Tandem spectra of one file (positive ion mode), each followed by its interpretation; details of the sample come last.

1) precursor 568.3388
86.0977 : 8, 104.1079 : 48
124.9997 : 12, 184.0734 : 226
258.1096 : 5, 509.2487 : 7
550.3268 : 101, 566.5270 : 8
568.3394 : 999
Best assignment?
Fragments are those of a lysophosphatidylcholine. Mass fits LPC 22:6, C30H50NO7P, as [M+H]+. Eluted at 80 s.
Peak assignments: 568.3394: C30H51NO7P+ (precursor) | 184.0734: C5H15NO4P+ | 124.9997: C2H6O4P+ | 104.1079: C5H14NO+

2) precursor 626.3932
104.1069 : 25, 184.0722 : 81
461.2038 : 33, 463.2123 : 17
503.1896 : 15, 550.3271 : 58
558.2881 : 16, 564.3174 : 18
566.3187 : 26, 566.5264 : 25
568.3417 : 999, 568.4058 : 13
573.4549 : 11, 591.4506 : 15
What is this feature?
Unknown. Eluted at 81 s.

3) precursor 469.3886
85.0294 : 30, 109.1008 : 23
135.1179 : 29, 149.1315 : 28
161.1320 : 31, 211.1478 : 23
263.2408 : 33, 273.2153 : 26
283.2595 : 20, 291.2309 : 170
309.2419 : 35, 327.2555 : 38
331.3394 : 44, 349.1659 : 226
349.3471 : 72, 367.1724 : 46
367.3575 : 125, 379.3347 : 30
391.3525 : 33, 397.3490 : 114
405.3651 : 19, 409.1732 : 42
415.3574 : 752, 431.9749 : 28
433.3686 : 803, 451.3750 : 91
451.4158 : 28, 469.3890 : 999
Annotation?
C28H53O5+; most likely C28H52O5 as [M+H]+. No structure assigned. Confidence 0.86. Eluted at 93 s.
Peak assignments: 469.3890: C28H53O5+ (precursor) | 433.3686: C28H49O3+ (2 H2O lost) | 415.3574: C28H47O2+ (3 H2O lost) | 397.3490: C28H45O+ (H8O4 lost) | 367.3575: C24H47O2+ | 349.3471: C24H45O+ | 327.2555: C19H35O4+ | 309.2419: C19H33O3+

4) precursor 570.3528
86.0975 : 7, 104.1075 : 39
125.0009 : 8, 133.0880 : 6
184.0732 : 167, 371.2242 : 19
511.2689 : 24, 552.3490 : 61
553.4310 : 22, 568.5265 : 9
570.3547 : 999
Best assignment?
Fragments are those of a lysophosphatidylcholine. Mass fits LPC 22:5, C30H52NO7P, as [M+H]+. Double-bond position and branching are not determined. Eluted at 96 s.
Peak assignments: 570.3547: C30H53NO7P+ (precursor) | 552.3490: C30H51NO6P+ (H2O lost) | 371.2242: C19H34NO4P+• | 184.0732: C5H15NO4P+ | 125.0009: C2H6O4P+ | 104.1075: C5H14NO+ | 86.0975: C5H12N+

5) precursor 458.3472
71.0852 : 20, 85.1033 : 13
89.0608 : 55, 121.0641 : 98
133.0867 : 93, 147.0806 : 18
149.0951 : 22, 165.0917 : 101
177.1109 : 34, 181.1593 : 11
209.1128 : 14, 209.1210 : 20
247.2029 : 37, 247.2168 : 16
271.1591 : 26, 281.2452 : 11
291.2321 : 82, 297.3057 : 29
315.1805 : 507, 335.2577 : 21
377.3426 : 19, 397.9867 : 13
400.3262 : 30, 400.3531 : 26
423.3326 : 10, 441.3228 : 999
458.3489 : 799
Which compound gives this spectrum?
C25H48NO6+; most likely C25H44O6 as [M+NH4]+. No structure assigned. Class: Benzene and substituted derivatives. Confidence 0.99. Eluted at 97 s.
Peak assignments: 458.3489: C25H48NO6+ (precursor) | 441.3228: C25H45O6+ (NH3 lost) | 315.1805: C16H27O6+ | 165.0917: C10H13O2+ | 121.0641: C8H9O+
Possible structures for C25H44O6 [M+NH4]+ (probability): CCCCCCC(C)(C)c1ccc(OCCOCCOCCOCCOCCO)cc1 (0.50) | CCCCCCCCCc1ccc(OCCOCCOCCOCCOCCO)cc1 (0.06) | CCC(C)CCC(CC)c1ccc(OCCOCCOCCOCCOCCO)cc1 (0.04) | CCCCCC(C)(CC)c1ccc(OCCOCCOCCOCCOCCO)cc1 (0.04) | something else (0.36)

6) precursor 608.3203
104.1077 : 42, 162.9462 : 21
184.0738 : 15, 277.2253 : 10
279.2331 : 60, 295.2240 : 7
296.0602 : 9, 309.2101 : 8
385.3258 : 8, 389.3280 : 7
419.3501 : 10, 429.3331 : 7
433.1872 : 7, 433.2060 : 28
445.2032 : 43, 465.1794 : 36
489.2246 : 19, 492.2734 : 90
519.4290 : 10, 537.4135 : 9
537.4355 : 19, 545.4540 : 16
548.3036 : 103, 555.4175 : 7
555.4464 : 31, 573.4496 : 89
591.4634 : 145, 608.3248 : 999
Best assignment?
Not annotated. Eluted at 128 s.

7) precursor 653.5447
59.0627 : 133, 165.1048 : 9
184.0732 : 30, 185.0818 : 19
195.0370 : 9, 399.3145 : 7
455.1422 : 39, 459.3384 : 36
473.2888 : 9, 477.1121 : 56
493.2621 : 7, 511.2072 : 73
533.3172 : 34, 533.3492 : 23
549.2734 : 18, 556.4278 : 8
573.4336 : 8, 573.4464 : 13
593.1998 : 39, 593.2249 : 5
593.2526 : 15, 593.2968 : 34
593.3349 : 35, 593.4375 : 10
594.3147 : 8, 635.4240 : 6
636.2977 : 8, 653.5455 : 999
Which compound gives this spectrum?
Not annotated. Eluted at 130 s.

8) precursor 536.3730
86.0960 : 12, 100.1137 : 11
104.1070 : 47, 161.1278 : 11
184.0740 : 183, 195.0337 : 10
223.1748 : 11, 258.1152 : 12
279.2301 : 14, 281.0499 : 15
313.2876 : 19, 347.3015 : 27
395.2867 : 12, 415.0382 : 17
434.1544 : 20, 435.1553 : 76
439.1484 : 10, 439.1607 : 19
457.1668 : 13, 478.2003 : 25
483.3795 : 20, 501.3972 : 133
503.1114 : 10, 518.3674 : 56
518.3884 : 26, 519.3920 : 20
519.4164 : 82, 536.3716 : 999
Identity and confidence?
lysophosphatidylcholine; LPC 19:1; C27H54NO7P; [M+H]+. Eluted at 132 s.
Peak assignments: 536.3716: C27H55NO7P+ (precursor) | 184.0740: C5H15NO4P+ | 104.1070: C5H14NO+ | 86.0960: C5H12N+

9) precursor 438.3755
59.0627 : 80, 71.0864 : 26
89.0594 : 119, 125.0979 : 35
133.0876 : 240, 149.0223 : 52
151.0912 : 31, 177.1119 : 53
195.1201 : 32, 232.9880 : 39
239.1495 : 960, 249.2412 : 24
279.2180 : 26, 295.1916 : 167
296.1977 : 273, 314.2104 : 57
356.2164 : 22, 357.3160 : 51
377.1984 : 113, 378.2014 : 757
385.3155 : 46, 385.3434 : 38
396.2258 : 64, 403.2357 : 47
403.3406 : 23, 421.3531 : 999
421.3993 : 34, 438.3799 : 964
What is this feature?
C23H52NO6+; most likely C23H48O6 as [M+NH4]+. No structure assigned. Class: Organooxygen compounds. Confidence 0.97. Eluted at 136 s.
Peak assignments: 438.3799: C23H52NO6+ (precursor) | 421.3531: C23H49O6+ (NH3 lost) | 239.1495: C10H23O6+
Possible structures for C23H48O6 [M+NH4]+ (probability): 2-[2-[2-[2-(2-tridecoxyethoxy)ethoxy]ethoxy]ethoxy]ethanol, CCCCCCCCCCCCCOCCOCCOCCOCCOCCO (0.40) | something else (0.60)

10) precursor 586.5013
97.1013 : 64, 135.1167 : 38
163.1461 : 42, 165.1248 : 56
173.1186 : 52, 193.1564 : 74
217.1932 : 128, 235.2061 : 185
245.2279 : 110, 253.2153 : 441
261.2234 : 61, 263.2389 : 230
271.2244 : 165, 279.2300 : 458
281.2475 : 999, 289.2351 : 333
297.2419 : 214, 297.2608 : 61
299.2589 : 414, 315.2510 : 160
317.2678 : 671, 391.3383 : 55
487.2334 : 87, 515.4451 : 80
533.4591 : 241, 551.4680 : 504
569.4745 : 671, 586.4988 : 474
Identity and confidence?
C34H68NO6+; most likely C34H64O6 as [M+NH4]+. No structure assigned. Confidence 0.95. Eluted at 137 s.
Peak assignments: 586.4988: C34H68NO6+ (precursor) | 551.4680: C34H63O5+ (H2O + NH3 lost) | 533.4591: C34H61O4+ (2 H2O + NH3 lost) | 515.4451: C34H59O3+ (H9NO3 lost) | 317.2678: C18H37O4+ | 299.2589: C18H35O3+ | 297.2419: C18H33O3+ | 281.2475: C18H33O2+ | 263.2389: C18H31O+ | 253.2153: C16H29O2+ | 245.2279: C18H29+ | 235.2061: C16H27O+ | 173.1186: C9H17O3+ | 97.1013: C7H13+

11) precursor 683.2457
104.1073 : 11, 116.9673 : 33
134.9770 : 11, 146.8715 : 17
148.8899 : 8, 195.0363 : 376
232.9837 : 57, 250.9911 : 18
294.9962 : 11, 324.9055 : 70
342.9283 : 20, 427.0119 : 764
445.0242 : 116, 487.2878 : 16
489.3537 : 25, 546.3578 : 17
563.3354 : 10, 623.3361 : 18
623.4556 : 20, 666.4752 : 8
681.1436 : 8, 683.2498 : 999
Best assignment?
No annotation. Eluted at 138 s.

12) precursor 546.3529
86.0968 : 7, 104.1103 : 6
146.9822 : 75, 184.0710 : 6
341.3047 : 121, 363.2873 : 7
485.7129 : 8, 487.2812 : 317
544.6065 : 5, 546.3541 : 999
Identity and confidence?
Level 3: C26H54NO7P | [M+Na]+ | LPC 18:0 or isomer. Compound class: lysophosphatidylcholine. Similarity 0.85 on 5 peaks. Eluted at 140 s.
Peak assignments: 546.3541: C26H54NNaO7P+ (precursor) | 487.2812: C23H45NaO7P+ (C3H9N lost) | 341.3047: C21H41O3+ | 146.9822: C2H5NaO4P+

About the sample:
Sample origin: Homo sapiens
Treatment: electroconvulsive therapy
Clinical group: treatment-resistant depression
Time: about 3 weeks, before tenth ECT
Material: blood plasma
Method: QTOF positive mode
Study: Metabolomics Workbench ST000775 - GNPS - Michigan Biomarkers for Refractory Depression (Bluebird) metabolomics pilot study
